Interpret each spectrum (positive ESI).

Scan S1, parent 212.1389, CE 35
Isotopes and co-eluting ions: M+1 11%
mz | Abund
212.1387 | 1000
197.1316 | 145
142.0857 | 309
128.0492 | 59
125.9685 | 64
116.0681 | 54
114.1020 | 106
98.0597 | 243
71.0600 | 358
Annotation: Ion formula C10H18N3O2+; adduct and structure open. Confidence 1.00. Retention time: 7.9 min.
Assigned peaks: 71.0600 = C3H7N2+ | 98.0597 = C5H8NO+ | 114.1020 = C5H12N3+ | 142.0857 = C7H12NO2+ | 212.1387 = C10H18N3O2+ precursor

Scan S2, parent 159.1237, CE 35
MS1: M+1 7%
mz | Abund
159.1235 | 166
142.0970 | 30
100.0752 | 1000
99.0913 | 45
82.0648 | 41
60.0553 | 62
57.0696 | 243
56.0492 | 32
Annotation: Ion C6H15N4O+, likely [M+H]+ of C6H14N4O; structure open. Confidence 0.99. Retention time: 8.0 min.
Assigned peaks: 57.0696 = C4H9+ | 82.0648 = C5H8N+ | 99.0913 = C5H11N2+ | 100.0752 = C5H10NO+ | 159.1235 = C6H15N4O+ precursor

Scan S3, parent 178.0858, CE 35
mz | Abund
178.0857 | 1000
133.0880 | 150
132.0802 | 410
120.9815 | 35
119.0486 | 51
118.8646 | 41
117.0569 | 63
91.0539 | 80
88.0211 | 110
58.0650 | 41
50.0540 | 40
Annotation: Ion C10H12NO2+, likely [M+H]+ of C10H11NO2; structure open. Confidence 0.90. Retention time: 8.1 min.
Chance of each structure for C10H11NO2 [M+H]+: 1,2,3,4-Tetrahydroisoquinoline-3-carboxylic acid, O=C(O)C1Cc2ccccc2CN1 (0.11) | O=C(O)C1NCCc2ccccc21 (0.03) | other (0.86)
Assigned peaks: 58.0650 = C3H8N+ | 91.0539 = C7H7+ | 117.0569 = C8H7N+• | 119.0486 = C8H7O+ | 132.0802 = C9H10N+ | 178.0857 = C10H12NO2+ precursor

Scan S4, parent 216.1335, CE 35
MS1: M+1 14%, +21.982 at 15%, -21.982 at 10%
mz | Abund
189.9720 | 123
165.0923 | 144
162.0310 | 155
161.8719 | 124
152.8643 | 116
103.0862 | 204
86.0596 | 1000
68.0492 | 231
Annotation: Ion C9H18N3O3+, likely [M+H]+ of C9H17N3O3; structure open. Likely class: Carboxylic acids and derivatives. Confidence 0.95. Retention time: 8.4 min.
Chance of each structure for C9H17N3O3 [M+H]+: CCNC(=O)CNC(=O)C1CC(O)CN1 (0.43) | CN(C)C(=O)CNC(=O)C1CC(O)CN1 (0.36) | other (0.21)
Assigned peaks: 68.0492 = C4H6N+ | 86.0596 = C4H8NO+ | 103.0862 = C4H11N2O+

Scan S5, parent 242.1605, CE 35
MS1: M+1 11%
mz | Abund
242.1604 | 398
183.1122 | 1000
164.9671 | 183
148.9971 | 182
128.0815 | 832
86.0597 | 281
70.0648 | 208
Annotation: Ion C10H20N5O2+, likely [M+H]+ of C10H19N5O2; structure open. Likely class: Carboxylic acids and derivatives. Confidence 0.97. Retention time: 8.4 min.
Chance of each structure for C10H19N5O2 [M+H]+: NC(=O)C1CCCN1C(=O)CCCN=C(N)N (in silico) (0.15) | NC(N)=NCCCC(=O)NC(=O)C1CCCN1 (in silico) (0.04) | NC(N)=NCCCC(=O)NC1CCCNC1=O (in silico) (0.03) | other (0.78)
Assigned peaks: 70.0648 = C4H8N+ | 86.0597 = C4H8NO+ | 128.0815 = C5H10N3O+ | 183.1122 = C9H15N2O2+ | 242.1604 = C10H20N5O2+ precursor

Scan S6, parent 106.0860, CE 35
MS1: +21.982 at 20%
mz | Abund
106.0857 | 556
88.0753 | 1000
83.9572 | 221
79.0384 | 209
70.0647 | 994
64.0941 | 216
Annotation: Ion C4H12NO2+, likely [M+H]+ of C4H11NO2; structure open. Confidence 0.91. Retention time: 8.4 min.
Chance of each structure for C4H11NO2 [M+H]+: Diethanolamine, OCCNCCO (0.47) | 1-[hydroxy(methyl)amino]propan-2-ol, CC(O)CN(C)O (0.04) | other (0.49)
Assigned peaks: 70.0647 = C4H8N+ | 88.0753 = C4H10NO+ | 106.0857 = C4H12NO2+ precursor

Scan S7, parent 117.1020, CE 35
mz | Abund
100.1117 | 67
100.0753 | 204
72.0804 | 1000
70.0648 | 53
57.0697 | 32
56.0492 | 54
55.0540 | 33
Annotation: Ion formula C5H13N2O+; adduct and structure open. Confidence 1.00. Retention time: 8.7 min.
Chance of each structure for C5H12N2O [M+H]+: N-(4-aminobutyl)formamide, NCCCCNC=O (in silico) (0.13) | other (0.87)
Assigned peaks: 56.0492 = C3H6N+ | 70.0648 = C4H8N+ | 72.0804 = C4H10N+ | 100.0753 = C5H10NO+

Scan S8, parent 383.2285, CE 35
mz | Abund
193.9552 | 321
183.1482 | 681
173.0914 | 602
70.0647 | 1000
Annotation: Ion C18H31N4O5+, likely [M+H]+ of C18H30N4O5; structure open. Likely class: Polypeptides. Confidence 0.98. Retention time: 8.7 min.
Assigned peaks: 70.0647 = C4H8N+ | 173.0914 = C7H13N2O3+ | 183.1482 = C10H19N2O+

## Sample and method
Organism or sample type: Homo sapiens
Mass spectrometer: Obitrap ID-X Tribrid
Study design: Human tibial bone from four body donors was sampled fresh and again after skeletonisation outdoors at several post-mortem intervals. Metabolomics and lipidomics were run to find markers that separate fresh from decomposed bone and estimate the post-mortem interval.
Material: tibial bone
Method: HILIC, positive ESI, metabolomics
Clinical group: deceased body donor
Decomposition stage: Fresh
Time: 2-10 days (fresh, pre-placement)
Study: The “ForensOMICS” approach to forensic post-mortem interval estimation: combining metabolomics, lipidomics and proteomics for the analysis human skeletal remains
